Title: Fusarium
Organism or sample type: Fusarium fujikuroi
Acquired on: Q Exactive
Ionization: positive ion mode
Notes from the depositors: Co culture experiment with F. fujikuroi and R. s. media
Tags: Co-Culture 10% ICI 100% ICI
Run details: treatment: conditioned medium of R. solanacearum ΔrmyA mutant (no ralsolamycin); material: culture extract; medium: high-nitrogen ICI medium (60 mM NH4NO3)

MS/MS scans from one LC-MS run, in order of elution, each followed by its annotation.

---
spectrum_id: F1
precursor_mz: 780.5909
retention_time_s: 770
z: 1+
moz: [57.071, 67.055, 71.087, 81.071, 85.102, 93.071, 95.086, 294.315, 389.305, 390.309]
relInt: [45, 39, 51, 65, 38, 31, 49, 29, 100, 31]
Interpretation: The ion is C45H83NO7P+. Class: Glycerophospholipids.

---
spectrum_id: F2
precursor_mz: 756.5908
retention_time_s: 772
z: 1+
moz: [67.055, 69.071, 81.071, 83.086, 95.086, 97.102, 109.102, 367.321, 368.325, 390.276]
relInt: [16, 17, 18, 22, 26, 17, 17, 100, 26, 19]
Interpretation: Likely formula C43H82NO7P ([M+H]+, ion C43H83NO7P+). Class: Glycerophospholipids.

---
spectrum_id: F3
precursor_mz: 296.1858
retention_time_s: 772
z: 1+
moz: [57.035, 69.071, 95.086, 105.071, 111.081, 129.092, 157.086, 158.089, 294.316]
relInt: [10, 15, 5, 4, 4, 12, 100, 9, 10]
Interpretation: Main product ions: 157.086 C8H13O3+, 129.092 C7H13O2+, 69.071 C5H9+, 57.035 C3H5O+. Likely formula C16H22O4 ([M+NH4]+, ion C16H26NO4+).

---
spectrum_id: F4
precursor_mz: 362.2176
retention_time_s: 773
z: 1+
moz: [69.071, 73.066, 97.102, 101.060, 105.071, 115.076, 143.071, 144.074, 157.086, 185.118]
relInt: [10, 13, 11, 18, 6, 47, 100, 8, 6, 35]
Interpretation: Likely formula C17H28O7 ([M+NH4]+, ion C17H32NO7+).

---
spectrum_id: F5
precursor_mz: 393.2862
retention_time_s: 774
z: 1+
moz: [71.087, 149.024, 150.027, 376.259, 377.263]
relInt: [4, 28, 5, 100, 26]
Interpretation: Fragments: 376.259 C21H34N3O3+, 149.024 C8H5O3+, 71.087 C5H11+. Best ion formula, uncertain: C21H37N4O3+.
Ranked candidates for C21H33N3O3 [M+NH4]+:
- 0.25 CC(C)(C)C(=O)Nc1cc(NC(=O)C(C)(C)C)cc(NC(=O)C(C)(C)C)c1
- 0.75 none of these

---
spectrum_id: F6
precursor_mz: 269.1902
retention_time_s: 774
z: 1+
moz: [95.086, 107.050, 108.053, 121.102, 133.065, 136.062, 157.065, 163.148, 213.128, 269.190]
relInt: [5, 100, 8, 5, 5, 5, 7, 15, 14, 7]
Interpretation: The ion is C19H25O+.

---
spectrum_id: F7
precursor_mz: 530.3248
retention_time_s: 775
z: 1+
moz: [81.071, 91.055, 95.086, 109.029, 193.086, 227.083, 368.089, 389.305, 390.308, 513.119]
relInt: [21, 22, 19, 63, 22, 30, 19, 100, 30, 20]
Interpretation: Assigned ions: 389.305 C25H41O3+, 227.083 C11H16O3P+, 193.086 C11H13O3+, 109.029 C6H5O2+. Fragments are those of a lysophosphatidylethanolamine. Mass fits LPE 22:4, C27H48NO7P, as [M+H]+.

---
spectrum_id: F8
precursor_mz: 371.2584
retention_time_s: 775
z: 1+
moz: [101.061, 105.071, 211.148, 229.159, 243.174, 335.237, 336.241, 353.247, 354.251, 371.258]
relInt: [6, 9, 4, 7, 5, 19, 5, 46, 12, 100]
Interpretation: The ion is C24H35O3+. Class: Steroids and steroid derivatives. Possibly formed in the source.

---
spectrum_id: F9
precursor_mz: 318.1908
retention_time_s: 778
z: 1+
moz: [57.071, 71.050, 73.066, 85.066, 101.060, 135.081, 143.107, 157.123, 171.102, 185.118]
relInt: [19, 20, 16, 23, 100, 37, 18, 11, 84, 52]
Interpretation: Main product ions: 171.102 C9H15O3+, 101.060 C5H9O2+. Likely formula C15H24O6 ([M+NH4]+, ion C15H28NO6+).

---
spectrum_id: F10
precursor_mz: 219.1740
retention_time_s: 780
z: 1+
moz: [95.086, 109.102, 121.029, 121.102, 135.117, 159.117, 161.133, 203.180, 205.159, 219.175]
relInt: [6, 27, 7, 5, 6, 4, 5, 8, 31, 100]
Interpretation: Main product ions: 205.159 C14H21O+, 161.133 C12H17+, 135.117 C10H15+, 121.102 C9H13+, 109.102 C8H13+, 95.086 C7H11+. The ion is C15H23O+.
Ranked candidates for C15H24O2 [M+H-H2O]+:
- 0.12 2,6-di-tert-butyl-4-methoxyphenol, COc1cc(C(C)(C)C)c(O)c(C(C)(C)C)c1
- 0.10 3,5-Di-tert-butyl-4-hydroxybenzyl alcohol, CC(C)(C)c1cc(CO)cc(C(C)(C)C)c1O
- 0.78 none of these

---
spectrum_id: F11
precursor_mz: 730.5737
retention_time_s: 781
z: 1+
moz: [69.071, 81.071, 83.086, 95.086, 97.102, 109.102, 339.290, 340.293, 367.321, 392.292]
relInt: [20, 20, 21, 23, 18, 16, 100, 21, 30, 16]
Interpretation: The ion is C41H81NO7P+.

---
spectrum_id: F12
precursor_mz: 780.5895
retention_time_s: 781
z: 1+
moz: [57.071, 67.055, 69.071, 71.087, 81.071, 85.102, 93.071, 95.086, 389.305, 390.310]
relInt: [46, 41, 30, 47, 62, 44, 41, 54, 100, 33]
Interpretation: The ion is C45H83NO7P+. Class: Glycerophospholipids.

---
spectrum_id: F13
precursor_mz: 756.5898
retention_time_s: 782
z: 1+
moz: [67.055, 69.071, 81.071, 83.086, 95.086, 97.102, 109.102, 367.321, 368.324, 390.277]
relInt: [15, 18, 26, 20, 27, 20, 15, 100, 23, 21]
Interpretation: Assigned ions: 390.277 C20H41NO4P+, 367.321 C23H43O3+, 97.102 C7H13+, 95.086 C7H11+, 83.086 C6H11+, 81.071 C6H9+. Likely formula C43H82NO7P ([M+H]+, ion C43H83NO7P+).

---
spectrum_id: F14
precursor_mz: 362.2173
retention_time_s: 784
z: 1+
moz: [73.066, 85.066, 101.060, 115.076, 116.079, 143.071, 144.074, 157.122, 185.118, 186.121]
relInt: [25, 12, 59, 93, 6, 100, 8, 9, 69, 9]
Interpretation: Fragments: 185.118 C10H17O3+, 115.076 C6H11O2+, 101.060 C5H9O2+. Likely formula C17H28O7 ([M+NH4]+, ion C17H32NO7+).

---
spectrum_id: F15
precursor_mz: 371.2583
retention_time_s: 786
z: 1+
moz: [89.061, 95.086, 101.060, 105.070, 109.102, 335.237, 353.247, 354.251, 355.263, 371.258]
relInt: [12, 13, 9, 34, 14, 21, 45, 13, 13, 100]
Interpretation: Assigned ions: 353.247 C24H33O2+, 335.237 C24H31O+, 109.102 C8H13+, 105.070 C8H9+. The ion is C24H35O3+. Class: Steroids and steroid derivatives. Possibly formed in the source.

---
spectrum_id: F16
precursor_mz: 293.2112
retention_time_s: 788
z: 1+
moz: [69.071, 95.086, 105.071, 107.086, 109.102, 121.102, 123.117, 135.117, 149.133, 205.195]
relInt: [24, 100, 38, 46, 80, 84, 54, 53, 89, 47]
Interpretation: Peaks explained: 149.133 C11H17+, 121.102 C9H13+, 95.086 C7H11+. The ion is C18H29O3+.

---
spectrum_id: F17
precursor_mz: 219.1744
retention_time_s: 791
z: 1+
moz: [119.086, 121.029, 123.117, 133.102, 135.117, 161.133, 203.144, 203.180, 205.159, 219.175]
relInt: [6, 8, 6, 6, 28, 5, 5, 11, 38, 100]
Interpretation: The ion is C15H23O+.
Ranked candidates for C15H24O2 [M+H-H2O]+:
- 0.12 2,6-di-tert-butyl-4-methoxyphenol, COc1cc(C(C)(C)C)c(O)c(C(C)(C)C)c1
- 0.10 3,5-Di-tert-butyl-4-hydroxybenzyl alcohol, CC(C)(C)c1cc(CO)cc(C(C)(C)C)c1O
- 0.78 none of these

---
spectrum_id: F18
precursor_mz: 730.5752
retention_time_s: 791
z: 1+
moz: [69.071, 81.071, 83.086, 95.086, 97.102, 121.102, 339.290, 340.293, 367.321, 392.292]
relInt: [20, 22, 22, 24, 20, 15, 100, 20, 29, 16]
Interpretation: The ion is C41H81NO7P+.

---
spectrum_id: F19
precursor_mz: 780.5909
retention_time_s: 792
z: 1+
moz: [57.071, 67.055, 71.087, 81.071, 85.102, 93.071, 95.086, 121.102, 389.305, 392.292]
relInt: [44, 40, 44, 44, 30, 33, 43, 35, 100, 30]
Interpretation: The ion is C45H83NO7P+. Class: Glycerophospholipids.

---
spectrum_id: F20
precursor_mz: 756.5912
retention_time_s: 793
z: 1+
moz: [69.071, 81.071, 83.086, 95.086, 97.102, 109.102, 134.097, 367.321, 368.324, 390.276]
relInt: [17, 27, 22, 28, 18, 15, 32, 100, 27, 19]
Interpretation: Likely formula C43H82NO7P ([M+H]+, ion C43H83NO7P+). Class: Glycerophospholipids.

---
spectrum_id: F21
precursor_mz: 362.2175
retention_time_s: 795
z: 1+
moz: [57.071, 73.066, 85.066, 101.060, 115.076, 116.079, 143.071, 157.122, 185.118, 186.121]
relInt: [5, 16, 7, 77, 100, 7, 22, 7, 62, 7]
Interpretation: Likely formula C17H28O7 ([M+NH4]+, ion C17H32NO7+).

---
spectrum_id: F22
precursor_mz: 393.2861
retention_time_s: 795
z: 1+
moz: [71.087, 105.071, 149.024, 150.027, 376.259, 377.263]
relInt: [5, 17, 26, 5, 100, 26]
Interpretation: Fragment formulas: 376.259 C21H34N3O3+, 149.024 C8H5O3+, 105.071 C8H9+, 71.087 C5H11+. Best ion formula, uncertain: C21H37N4O3+.
Ranked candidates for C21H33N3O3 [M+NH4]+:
- 0.25 CC(C)(C)C(=O)Nc1cc(NC(=O)C(C)(C)C)cc(NC(=O)C(C)(C)C)c1
- 0.75 none of these

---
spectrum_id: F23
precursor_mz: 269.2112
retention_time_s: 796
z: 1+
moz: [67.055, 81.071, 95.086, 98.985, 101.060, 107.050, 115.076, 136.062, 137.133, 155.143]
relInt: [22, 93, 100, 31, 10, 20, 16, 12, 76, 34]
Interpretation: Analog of FA 12:1;O; mass difference +54.0470, +C4H6. Likely C16H28O3, observed as [M+H]+. Treat the relationship as a lead only.

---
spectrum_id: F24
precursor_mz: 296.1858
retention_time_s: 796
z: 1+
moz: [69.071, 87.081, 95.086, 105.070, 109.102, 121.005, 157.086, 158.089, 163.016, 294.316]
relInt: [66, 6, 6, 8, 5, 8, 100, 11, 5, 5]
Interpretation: Fragments: 157.086 C8H13O3+, 105.070 C8H9+, 69.071 C5H9+. Likely formula C16H22O4 ([M+NH4]+, ion C16H26NO4+).

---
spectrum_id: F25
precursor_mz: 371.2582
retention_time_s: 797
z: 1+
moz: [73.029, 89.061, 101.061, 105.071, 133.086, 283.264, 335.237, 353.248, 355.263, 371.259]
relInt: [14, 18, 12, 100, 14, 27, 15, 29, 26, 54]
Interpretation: Fragments: 353.248 C24H33O2+, 105.071 C8H9+. The ion is C24H35O3+.

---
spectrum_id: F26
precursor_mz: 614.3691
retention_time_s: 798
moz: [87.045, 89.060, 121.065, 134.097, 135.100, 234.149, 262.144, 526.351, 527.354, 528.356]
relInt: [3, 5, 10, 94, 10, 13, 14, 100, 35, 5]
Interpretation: Unknown.

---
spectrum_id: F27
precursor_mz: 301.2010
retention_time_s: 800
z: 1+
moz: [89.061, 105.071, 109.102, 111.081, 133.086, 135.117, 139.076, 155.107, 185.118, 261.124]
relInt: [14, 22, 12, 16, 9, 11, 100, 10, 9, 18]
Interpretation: The ion is C16H29O5+.

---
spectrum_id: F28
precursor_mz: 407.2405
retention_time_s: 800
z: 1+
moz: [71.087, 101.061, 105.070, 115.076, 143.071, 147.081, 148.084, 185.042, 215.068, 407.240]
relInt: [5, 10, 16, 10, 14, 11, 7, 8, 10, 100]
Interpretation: Assigned ions: 147.081 C10H11O+, 105.070 C8H9+. Likely formula C21H36O6 ([M+Na]+, ion C21H36NaO6+).

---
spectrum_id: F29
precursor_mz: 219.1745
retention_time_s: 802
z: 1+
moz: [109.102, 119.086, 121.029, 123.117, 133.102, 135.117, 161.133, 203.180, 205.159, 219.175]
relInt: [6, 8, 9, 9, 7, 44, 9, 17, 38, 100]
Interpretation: The ion is C15H23O+.

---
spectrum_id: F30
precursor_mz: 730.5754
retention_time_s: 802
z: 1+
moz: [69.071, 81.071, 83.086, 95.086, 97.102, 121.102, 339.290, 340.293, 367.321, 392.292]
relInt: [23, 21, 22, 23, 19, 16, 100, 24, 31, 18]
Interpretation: Fragment formulas: 367.321 C23H43O3+, 339.290 C21H39O3+. The ion is C41H81NO7P+. Class: Glycerophospholipids.

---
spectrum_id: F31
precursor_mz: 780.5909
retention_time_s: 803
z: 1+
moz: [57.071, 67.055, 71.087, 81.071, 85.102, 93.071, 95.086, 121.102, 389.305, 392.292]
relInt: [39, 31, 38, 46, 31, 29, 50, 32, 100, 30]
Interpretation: The ion is C45H83NO7P+. Class: Glycerophospholipids.

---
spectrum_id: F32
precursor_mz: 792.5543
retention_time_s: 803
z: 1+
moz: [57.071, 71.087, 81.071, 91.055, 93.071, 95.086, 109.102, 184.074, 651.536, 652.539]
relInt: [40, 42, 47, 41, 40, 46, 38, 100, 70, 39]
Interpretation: The ion is C45H79NO8P+. Class: Glycerophospholipids.

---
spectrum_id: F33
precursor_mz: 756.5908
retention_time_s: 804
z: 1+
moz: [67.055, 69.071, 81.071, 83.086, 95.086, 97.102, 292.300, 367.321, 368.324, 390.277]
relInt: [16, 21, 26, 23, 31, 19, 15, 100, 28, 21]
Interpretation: Likely formula C43H82NO7P ([M+H]+, ion C43H83NO7P+). Class: Glycerophospholipids.

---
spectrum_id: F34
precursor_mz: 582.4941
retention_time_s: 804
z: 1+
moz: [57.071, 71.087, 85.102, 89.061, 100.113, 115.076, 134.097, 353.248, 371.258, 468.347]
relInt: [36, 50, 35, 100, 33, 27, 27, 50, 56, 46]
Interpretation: Fragments: 85.102 C6H13+, 71.087 C5H11+, 57.071 C4H9+. The ion is C31H68NO8+. Class: Organooxygen compounds.

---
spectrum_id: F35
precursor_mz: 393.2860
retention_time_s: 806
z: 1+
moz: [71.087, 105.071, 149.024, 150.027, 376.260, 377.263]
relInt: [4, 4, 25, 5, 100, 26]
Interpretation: Assigned ions: 376.260 C21H34N3O3+, 149.024 C8H5O3+, 71.087 C5H11+. Best ion formula, uncertain: C21H37N4O3+.
Ranked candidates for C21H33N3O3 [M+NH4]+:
- 0.25 CC(C)(C)C(=O)Nc1cc(NC(=O)C(C)(C)C)cc(NC(=O)C(C)(C)C)c1
- 0.75 none of these

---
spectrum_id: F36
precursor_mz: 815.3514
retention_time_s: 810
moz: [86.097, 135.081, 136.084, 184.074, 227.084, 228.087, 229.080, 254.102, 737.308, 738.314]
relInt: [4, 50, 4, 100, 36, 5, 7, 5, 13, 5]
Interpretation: Unassigned.

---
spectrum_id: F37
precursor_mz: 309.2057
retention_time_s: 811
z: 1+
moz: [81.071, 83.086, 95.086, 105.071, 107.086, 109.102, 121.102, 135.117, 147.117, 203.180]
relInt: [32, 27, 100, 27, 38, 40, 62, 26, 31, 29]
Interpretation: Likely formula C18H28O4 ([M+H]+, ion C18H29O4+).

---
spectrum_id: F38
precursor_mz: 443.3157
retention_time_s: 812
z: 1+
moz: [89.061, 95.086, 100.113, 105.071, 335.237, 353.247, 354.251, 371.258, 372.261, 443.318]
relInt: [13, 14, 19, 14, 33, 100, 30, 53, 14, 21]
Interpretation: Main product ions: 371.258 C24H35O3+, 353.247 C24H33O2+, 105.071 C8H9+, 95.086 C7H11+. The ion is C28H43O4+. Class: Steroids and steroid derivatives.
